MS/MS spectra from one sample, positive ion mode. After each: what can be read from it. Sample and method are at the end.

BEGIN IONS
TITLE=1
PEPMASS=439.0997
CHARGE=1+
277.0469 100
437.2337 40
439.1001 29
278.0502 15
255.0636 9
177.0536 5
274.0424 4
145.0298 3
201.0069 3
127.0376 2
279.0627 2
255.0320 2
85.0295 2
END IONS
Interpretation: Ion C21H20NaO9+, likely [M+Na]+ of C21H20O9; structure open. Elutes at 223 s.
Candidates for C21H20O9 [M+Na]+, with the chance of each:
Daidzin, O=c1c(-c2ccc(O)cc2)coc2cc(OC3OC(CO)C(O)C(O)C3O)ccc12, p=0.30
not listed, p=0.70
Peak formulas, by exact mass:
439.1001 = precursor
277.0469 = C15H10NaO4+
255.0636 = C15H11O4+
177.0536 = C10H9O3+

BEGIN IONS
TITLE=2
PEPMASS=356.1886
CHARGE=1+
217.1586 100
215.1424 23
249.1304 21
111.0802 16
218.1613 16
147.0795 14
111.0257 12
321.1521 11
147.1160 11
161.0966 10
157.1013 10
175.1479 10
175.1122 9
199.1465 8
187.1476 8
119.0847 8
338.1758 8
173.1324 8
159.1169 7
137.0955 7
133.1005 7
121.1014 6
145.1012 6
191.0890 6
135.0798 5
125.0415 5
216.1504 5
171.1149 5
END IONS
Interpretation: The ion is C18H30NO4S+. Elutes at 229 s.
Peak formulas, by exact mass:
321.1521 = C18H25O3S+ loss of H2O + NH3
249.1304 = C15H21OS+
217.1586 = C15H21O+
215.1424 = C15H19O+
191.0890 = C12H15S+
187.1476 = C14H19+
175.1479 = C13H19+
175.1122 = C12H15O+
173.1324 = C13H17+
161.0966 = C11H13O+
159.1169 = C12H15+
157.1013 = C12H13+
147.1160 = C11H15+
147.0795 = C10H11O+
145.1012 = C11H13+
137.0955 = C9H13O+
135.0798 = C9H11O+
133.1005 = C10H13+
125.0415 = C7H9S+
121.1014 = C9H13+
119.0847 = C9H11+
111.0802 = C7H11O+
111.0257 = C6H7S+

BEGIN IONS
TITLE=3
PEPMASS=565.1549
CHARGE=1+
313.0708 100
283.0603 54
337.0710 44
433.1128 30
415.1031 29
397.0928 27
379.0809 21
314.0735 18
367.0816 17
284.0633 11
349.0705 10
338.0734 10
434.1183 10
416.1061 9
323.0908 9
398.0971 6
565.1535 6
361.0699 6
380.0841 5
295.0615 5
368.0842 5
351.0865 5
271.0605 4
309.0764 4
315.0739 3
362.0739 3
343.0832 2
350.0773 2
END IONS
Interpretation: Ion C26H29O14+, likely [M+H]+ of C26H28O14; structure open. Elutes at 233 s.
Candidates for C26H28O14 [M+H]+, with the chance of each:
O=c1cc(-c2ccc(O)cc2)oc2c(C3OC(CO)C(O)C(O)C3OC3OCC(O)C(O)C3O)c(O)cc(O)c12, p=0.34
Isovitexin 2''-O-arabinoside, O=c1cc(-c2ccc(O)cc2)oc2cc(O)c(C3OC(CO)C(O)C(O)C3OC3OCC(O)C(O)C3O)c(O)c12, p=0.13
not listed, p=0.53
Peak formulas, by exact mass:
565.1535 = precursor
433.1128 = C21H21O10+
415.1031 = C21H19O9+
397.0928 = C21H17O8+
367.0816 = C20H15O7+
351.0865 = C20H15O6+
337.0710 = C19H13O6+
323.0908 = C19H15O5+
313.0708 = C17H13O6+
309.0764 = C18H13O5+
283.0603 = C16H11O5+
271.0605 = C15H11O5+

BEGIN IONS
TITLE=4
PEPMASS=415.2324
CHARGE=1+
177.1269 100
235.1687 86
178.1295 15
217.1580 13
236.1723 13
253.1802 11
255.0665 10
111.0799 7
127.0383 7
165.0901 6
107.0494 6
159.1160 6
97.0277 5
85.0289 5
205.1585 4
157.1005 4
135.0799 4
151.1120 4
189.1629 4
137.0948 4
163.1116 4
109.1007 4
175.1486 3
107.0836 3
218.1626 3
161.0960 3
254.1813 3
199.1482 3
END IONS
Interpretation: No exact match. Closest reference: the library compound, CC(=O)CCC1=C(C)C(OC2OC(CO)C(O)C(O)C2O)C(O)CC1(C)C ([M+H-H2O]+ 371.2064), shifted by +44.0262 (+C2H4O). Ion formula C21H35O8+. The formula is firmer than the structure. Elutes at 235 s.
Peak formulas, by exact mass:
253.1802 = C15H25O3+
235.1687 = C15H23O2+
217.1580 = C15H21O+
177.1269 = C12H17O+
163.1116 = C11H15O+
161.0960 = C11H13O+
151.1120 = C10H15O+
137.0948 = C9H13O+
135.0799 = C9H11O+
127.0383 = C6H7O3+
111.0799 = C7H11O+
109.1007 = C8H13+
97.0277 = C5H5O2+
85.0289 = C4H5O2+

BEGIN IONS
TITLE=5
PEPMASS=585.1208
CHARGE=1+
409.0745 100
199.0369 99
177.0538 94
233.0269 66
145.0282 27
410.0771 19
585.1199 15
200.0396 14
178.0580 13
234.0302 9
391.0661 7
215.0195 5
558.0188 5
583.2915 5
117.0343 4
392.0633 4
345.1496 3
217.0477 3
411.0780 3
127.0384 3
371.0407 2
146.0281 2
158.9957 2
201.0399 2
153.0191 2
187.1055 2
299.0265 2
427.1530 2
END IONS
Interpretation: Ion C26H26NaO14+, likely [M+Na]+ of C26H26O14; structure open. Elutes at 240 s.
Candidates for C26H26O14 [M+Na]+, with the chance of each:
COc1cc(C=CC(=O)OC(C(=O)O)C(O)C(OC(=O)C=Cc2ccc(O)c(OC)c2)C(O)C(=O)O)ccc1O, p=0.24
COc1cc(C=CC(=O)OC(C(=O)O)C(O)C(O)C(OC(=O)C=Cc2ccc(O)c(OC)c2)C(=O)O)ccc1O (in silico), p=0.14
not listed, p=0.62
Peak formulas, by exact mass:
585.1199 = precursor
391.0661 = C18H15O10+
233.0269 = C6H10NaO8+
199.0369 = C10H8NaO3+
177.0538 = C10H9O3+
145.0282 = C9H5O2+

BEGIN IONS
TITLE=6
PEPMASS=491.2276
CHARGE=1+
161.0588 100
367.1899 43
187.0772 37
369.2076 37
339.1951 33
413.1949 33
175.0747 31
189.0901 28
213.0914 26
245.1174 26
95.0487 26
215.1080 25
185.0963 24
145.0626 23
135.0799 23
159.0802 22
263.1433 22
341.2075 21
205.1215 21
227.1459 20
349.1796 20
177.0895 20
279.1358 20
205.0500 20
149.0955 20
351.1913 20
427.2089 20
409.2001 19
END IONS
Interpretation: Ion C26H35O9+, likely [M+H]+ of C26H34O9; structure open. Elutes at 244 s.
Candidates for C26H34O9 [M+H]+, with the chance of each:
Deacetylnomilinic acid, CC(C)(O)C1CC(=O)C2(C)C(CCC3(C)C(c4ccoc4)OC(=O)C4OC432)C1(C)C(O)CC(=O)O, p=0.28
not listed, p=0.72
Peak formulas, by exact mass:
427.2089 = C25H31O6+ loss of CH2O2 + H2O
413.1949 = C24H29O6+ loss of C2H6O3
409.2001 = C25H29O5+ loss of CH6O4
367.1899 = C23H27O4+
349.1796 = C23H25O3+
339.1951 = C22H27O3+
263.1433 = C19H19O+
245.1174 = C15H17O3+
213.0914 = C14H13O2+
205.1215 = C13H17O2+
205.0500 = C11H9O4+
189.0901 = C12H13O2+
185.0963 = C13H13O+
175.0747 = C11H11O2+
161.0588 = C10H9O2+
159.0802 = C11H11O+
149.0955 = C10H13O+
135.0799 = C9H11O+
95.0487 = C6H7O+

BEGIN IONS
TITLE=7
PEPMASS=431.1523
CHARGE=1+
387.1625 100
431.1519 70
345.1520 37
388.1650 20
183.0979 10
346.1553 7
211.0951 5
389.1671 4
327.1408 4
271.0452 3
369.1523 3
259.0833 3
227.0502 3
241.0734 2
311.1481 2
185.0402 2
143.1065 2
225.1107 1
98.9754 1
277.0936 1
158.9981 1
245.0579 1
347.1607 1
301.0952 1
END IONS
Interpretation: Ion C17H28NaO11+, likely [M+Na]+ of C17H28O11; structure open. Elutes at 257 s.
Peak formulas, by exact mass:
431.1519 = precursor
387.1625 = C16H28NaO9+ loss of CO2
345.1520 = C14H26NaO8+ loss of C3H2O3
211.0951 = C11H15O4+
183.0979 = C8H16NaO3+

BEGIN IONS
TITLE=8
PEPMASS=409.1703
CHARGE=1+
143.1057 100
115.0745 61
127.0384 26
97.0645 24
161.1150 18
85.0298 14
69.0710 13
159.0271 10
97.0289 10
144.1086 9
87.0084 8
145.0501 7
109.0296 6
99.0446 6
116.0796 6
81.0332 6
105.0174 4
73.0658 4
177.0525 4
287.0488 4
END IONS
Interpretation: Ion C17H29O11+, likely [M+H]+ of C17H28O11; structure open. Elutes at 258 s.
Peak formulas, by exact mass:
145.0501 = C6H9O4+
143.1057 = C8H15O2+
127.0384 = C6H7O3+
115.0745 = C6H11O2+
105.0174 = C3H5O4+
99.0446 = C5H7O2+
97.0645 = C6H9O+
97.0289 = C5H5O2+
87.0084 = C3H3O3+
81.0332 = C5H5O+

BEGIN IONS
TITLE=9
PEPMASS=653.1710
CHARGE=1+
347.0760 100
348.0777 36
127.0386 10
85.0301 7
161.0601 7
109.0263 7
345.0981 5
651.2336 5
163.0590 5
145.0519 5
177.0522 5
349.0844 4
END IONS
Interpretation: Ion C29H33O17+, likely [M+H]+ of C29H32O17; structure open. Elutes at 261 s.
Candidates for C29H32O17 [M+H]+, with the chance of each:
COc1cc(-c2oc3c(OC)c(O)cc(O)c3c(=O)c2OC2OC(COC(=O)CC(C)(O)CC(=O)O)C(O)C(O)C2O)ccc1O, p=0.29
COc1cc(-c2oc3cc(O)c(OC)c(O)c3c(=O)c2OC2OC(COC(=O)CC(C)(O)CC(=O)O)C(O)C(O)C2O)ccc1O (in silico), p=0.07
not listed, p=0.64
Peak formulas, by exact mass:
349.0844 = C24H13O3+
347.0760 = C17H15O8+
163.0590 = C6H11O5+
161.0601 = C10H9O2+
127.0386 = C6H7O3+

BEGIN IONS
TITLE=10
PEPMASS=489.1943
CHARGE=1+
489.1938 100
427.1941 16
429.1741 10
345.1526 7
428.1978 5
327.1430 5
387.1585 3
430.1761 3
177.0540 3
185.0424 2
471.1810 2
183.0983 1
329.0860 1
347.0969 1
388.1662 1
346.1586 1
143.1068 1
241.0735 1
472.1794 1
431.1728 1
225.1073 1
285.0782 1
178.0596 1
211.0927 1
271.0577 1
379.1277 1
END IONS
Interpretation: Ion C20H34NaO12+, likely [M+Na]+ of C20H34O12; structure open. Elutes at 263 s.
Peak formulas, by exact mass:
489.1938 = precursor
471.1810 = C20H32NaO11+ loss of H2O
427.1941 = C19H32NaO9+ loss of CH2O3
347.0969 = C14H19O10+
327.1430 = C16H23O7+
185.0424 = C6H10NaO5+
183.0983 = C8H16NaO3+
177.0540 = C10H9O3+
143.1068 = C8H15O2+

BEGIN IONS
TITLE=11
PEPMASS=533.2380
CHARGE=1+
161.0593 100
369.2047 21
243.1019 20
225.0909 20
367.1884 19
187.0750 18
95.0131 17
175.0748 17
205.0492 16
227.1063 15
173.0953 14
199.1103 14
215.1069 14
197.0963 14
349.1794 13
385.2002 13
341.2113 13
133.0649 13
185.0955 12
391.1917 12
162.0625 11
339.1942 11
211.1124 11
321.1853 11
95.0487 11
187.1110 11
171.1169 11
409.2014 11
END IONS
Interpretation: Ion C28H37O10+, likely [M+H]+ of C28H36O10; structure open. Elutes at 267 s.
Candidates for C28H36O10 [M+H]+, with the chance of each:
Nomilinic acid, CC(=O)OC(CC(=O)O)C1(C)C(C(C)(C)O)CC(=O)C2(C)C1CCC1(C)C(c3ccoc3)OC(=O)C3OC312, p=0.48
CC(=O)OC(C)(C)C1C(=O)CC2(C)C(CCC3(C)C(c4ccoc4)OC(=O)C4OC432)C1(C)C(O)CC(=O)O, p=0.06
CC(=O)OC1CC2C(C)(C)OC(=O)CC(O)C2(C)C2C(O)CC3(C)C(c4ccoc4)OC(=O)C4OC43C12C, p=0.05
not listed, p=0.41
Peak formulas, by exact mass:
409.2014 = C25H29O5+
385.2002 = C23H29O5+
369.2047 = C23H29O4+
367.1884 = C23H27O4+
349.1794 = C23H25O3+
341.2113 = C22H29O3+
339.1942 = C22H27O3+
321.1853 = C22H25O2+
243.1019 = C15H15O3+
227.1063 = C15H15O2+
225.0909 = C15H13O2+
215.1069 = C14H15O2+
211.1124 = C15H15O+
205.0492 = C11H9O4+
197.0963 = C14H13O+
187.1110 = C13H15O+
187.0750 = C12H11O2+
185.0955 = C13H13O+
175.0748 = C11H11O2+
173.0953 = C12H13O+
171.1169 = C13H15+
161.0593 = C10H9O2+
133.0649 = C9H9O+
95.0487 = C6H7O+
95.0131 = C5H3O2+

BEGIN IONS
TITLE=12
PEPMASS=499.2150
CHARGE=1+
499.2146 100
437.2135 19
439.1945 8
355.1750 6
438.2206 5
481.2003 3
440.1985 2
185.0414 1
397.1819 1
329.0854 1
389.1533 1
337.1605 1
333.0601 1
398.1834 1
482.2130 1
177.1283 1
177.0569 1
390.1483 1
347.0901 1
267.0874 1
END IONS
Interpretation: Ion C22H36NaO11+, likely [M+Na]+ of C22H36O11; structure open. Likely class: Saccharolipids. Elutes at 274 s.
Candidates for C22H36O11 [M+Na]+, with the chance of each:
CC(O)(CC(=O)O)CC(=O)OCC1OC(OC2CC3C(O)CC2(C)C3(C)C)C(O)C(O)C1O, p=0.21
not listed, p=0.79
Peak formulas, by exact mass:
499.2146 = precursor
438.2206 = C21H35NaO8+•
437.2135 = C21H34NaO8+ loss of CH2O3
397.1819 = C18H30NaO8+
355.1750 = C18H27O7+
337.1605 = C16H26NaO6+
329.0854 = C14H17O9+
185.0414 = C6H10NaO5+

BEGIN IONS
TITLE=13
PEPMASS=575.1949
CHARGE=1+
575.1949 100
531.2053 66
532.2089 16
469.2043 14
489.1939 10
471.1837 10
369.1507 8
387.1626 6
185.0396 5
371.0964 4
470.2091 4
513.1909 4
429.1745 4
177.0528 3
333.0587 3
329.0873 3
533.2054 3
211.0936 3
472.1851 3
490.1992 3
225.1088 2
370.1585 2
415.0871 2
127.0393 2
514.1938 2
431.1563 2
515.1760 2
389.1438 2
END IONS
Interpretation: Ion C23H36NaO15+, likely [M+Na]+ of C23H36O15; structure open. Elutes at 274 s.
Peak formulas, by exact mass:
575.1949 = precursor
531.2053 = C22H36NaO13+ loss of CO2
513.1909 = C22H34NaO12+ loss of CH2O3
489.1939 = C20H34NaO12+ loss of C3H2O3
469.2043 = C21H34NaO10+
429.1745 = C20H29O10+
371.0964 = C16H19O10+
369.1507 = C16H26NaO8+
329.0873 = C14H17O9+
177.0528 = C8H10NaO3+

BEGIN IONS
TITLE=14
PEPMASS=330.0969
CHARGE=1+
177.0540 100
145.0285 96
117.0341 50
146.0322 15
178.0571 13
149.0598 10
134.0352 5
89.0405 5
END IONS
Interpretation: The ion is C17H16NO6+. Likely class: Cinnamic acids and derivatives. Elutes at 281 s.
Peak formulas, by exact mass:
177.0540 = C10H9O3+
149.0598 = C9H9O2+
145.0285 = C9H5O2+
117.0341 = C8H5O+

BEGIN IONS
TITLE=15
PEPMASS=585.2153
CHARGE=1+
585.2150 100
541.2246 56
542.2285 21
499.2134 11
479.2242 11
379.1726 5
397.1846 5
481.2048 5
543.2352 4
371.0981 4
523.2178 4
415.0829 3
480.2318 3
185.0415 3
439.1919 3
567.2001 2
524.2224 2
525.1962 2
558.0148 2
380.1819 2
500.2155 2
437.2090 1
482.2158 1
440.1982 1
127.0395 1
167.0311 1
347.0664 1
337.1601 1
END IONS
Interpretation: Ion C25H38NaO14+, likely [M+Na]+ of C25H38O14; structure open. Elutes at 286 s.
Peak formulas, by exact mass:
585.2150 = precursor
541.2246 = C24H38NaO12+ loss of CO2
499.2134 = C22H36NaO11+ loss of C3H2O3
479.2242 = C23H36NaO9+
439.1919 = C20H32NaO9+
415.0829 = C15H20NaO12+
397.1846 = C20H29O8+
371.0981 = C16H19O10+
185.0415 = C6H10NaO5+

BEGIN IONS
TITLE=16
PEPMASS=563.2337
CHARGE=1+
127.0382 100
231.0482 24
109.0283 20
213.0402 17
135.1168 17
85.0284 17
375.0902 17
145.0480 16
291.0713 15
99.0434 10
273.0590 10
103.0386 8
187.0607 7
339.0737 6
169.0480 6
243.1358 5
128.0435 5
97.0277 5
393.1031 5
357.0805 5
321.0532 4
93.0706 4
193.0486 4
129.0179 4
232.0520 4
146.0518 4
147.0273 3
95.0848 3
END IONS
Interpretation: Ion C25H39O14+, likely [M+H]+ of C25H38O14; structure open. Elutes at 287 s.
Peak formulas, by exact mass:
393.1031 = C15H21O12+
375.0902 = C15H19O11+
357.0805 = C15H17O10+
291.0713 = C11H15O9+
273.0590 = C11H13O8+
193.0486 = C10H9O4+
135.1168 = C10H15+
127.0382 = C6H7O3+
109.0283 = C6H5O2+
103.0386 = C4H7O3+
99.0434 = C5H7O2+
97.0277 = C5H5O2+
93.0706 = C7H9+
85.0284 = C4H5O2+

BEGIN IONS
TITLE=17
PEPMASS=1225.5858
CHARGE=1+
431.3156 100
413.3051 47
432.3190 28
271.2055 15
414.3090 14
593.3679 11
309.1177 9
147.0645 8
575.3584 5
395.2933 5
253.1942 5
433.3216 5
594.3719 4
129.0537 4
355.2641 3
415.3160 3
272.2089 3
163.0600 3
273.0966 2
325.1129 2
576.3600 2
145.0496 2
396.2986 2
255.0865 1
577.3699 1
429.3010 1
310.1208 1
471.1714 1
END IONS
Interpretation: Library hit: C1CC2(C)C(CC3OC4(CCC(C)(COC5OC(CO)C(O)C(O)C5O)O4)C(C)C32)C2CC=C3CC(OC4OC(CO)C(OC5OC(C)C(O)C(O)C5O)C(O)C4OC4OC(CO)C(O)C(OC5OC(CO)C(O)C(O)C5O)C4O)CCC3(C)C12; C57H92O28; [M+H]+. Stereochemistry is not determined. Elutes at 300 s.
Peak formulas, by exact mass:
431.3156 = C27H43O4+
429.3010 = C27H41O4+
413.3051 = C27H41O3+
395.2933 = C27H39O2+
355.2641 = C24H35O2+
325.1129 = C12H21O10+
309.1177 = C12H21O9+
273.0966 = C12H17O7+
271.2055 = C19H27O+
253.1942 = C19H25+
163.0600 = C6H11O5+
147.0645 = C6H11O4+
145.0496 = C6H9O4+
129.0537 = C6H9O3+

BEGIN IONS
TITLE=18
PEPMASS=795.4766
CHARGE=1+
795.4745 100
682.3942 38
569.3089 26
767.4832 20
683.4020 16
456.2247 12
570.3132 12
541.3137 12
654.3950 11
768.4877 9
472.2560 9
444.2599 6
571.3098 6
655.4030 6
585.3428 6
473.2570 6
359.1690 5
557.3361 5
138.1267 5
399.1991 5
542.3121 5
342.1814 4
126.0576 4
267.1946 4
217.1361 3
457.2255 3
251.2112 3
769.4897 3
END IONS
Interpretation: Ion C41H63N8O8+, likely [M+H]+ of C41H62N8O8; structure open. Likely class: Carboxylic acids and derivatives. Elutes at 370 s.
Candidates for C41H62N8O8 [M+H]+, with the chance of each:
CC(C)CC1N=C(O)C(CC(C)C)N=C(O)C(CC(C)C)N=C(O)CN=C(O)CN=C(O)C(Cc2ccccc2)N=C(O)C2CCCN2C(=O)C2CCCN2C1=O, p=0.20
CCC(C)C1N=C(O)C(CC(C)C)N=C(O)C(CC(C)C)N=C(O)CN=C(O)CN=C(O)C(Cc2ccccc2)N=C(O)C2CCCN2C(=O)C2CCCN2C1=O (in silico), p=0.05
CCC(C)C1N=C(O)C(CC(C)C)N=C(O)CN=C(O)CN=C(O)C(Cc2ccccc2)N=C(O)C2CCCN2C(=O)C2CCCN2C(=O)C(CC(C)C)N=C1O (in silico), p=0.05
CCC(C)C1N=C(O)CN=C(O)CN=C(O)C(Cc2ccccc2)N=C(O)C2CCCN2C(=O)C2CCCN2C(=O)C(CC(C)C)N=C(O)C(CC(C)C)N=C1O (in silico), p=0.03
not listed, p=0.67
Peak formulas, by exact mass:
795.4745 = precursor
767.4832 = C40H63N8O7+ loss of CO
655.4030 = C36H55N4O7+
654.3950 = C34H52N7O6+
571.3098 = C30H43N4O7+
342.1814 = C19H24N3O3+
267.1946 = C16H27O3+
251.2112 = C15H27N2O+
138.1267 = C9H16N+

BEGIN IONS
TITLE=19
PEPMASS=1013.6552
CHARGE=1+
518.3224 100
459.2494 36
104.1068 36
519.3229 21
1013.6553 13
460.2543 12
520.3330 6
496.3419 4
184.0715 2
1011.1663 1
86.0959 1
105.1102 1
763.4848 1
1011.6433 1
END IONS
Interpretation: The ion is C48H100N2NaO14P2+. Likely class: Glycerophospholipids. Elutes at 426 s.
Peak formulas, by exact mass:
1013.6553 = precursor
104.1068 = C5H14NO+

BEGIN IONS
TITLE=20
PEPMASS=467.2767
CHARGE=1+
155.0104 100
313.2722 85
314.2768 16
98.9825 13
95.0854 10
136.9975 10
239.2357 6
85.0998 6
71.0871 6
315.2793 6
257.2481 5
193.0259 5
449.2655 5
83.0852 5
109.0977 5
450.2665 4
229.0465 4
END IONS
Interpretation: The ion is C22H44O8P+. Likely class: Glycerophospholipids. Elutes at 434 s.
Peak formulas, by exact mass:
449.2655 = C22H42O7P+ loss of H2O
313.2722 = C19H37O3+
257.2481 = C16H33O2+
239.2357 = C16H31O+
193.0259 = C6H10O5P+
155.0104 = C3H8O5P+
95.0854 = C7H11+
83.0852 = C6H11+

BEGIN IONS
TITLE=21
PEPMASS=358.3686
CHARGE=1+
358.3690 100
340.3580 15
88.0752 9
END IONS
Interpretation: The ion is C22H48NO2+. Elutes at 471 s.
Peak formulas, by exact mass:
358.3690 = precursor
340.3580 = C22H46NO+ loss of H2O
88.0752 = C4H10NO+

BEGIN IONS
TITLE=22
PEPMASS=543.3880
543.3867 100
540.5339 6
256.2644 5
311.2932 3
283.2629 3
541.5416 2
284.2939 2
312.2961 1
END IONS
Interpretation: Not annotated. Elutes at 537 s.

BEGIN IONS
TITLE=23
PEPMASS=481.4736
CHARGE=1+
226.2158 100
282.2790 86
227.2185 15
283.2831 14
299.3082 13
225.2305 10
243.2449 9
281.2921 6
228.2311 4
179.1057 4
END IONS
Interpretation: Ion C30H61N2O2+, likely [M+H]+ of C30H60N2O2; structure open. Elutes at 632 s.
Candidates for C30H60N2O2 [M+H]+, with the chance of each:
CCCCCCCCCCCCCCCC(=O)NCCNC(=O)CCCCCCCCCCC (in silico), p=0.18
not listed, p=0.82
Peak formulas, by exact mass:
282.2790 = C18H36NO+
228.2311 = C14H30NO+
226.2158 = C14H28NO+

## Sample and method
Source given for the study: food metagenome
Instrument: maXis
Extract: ethanol
Method: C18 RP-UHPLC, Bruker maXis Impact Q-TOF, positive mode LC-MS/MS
Material: food and beverage
Title: Global Foodomics dataset 3500
Tags: food
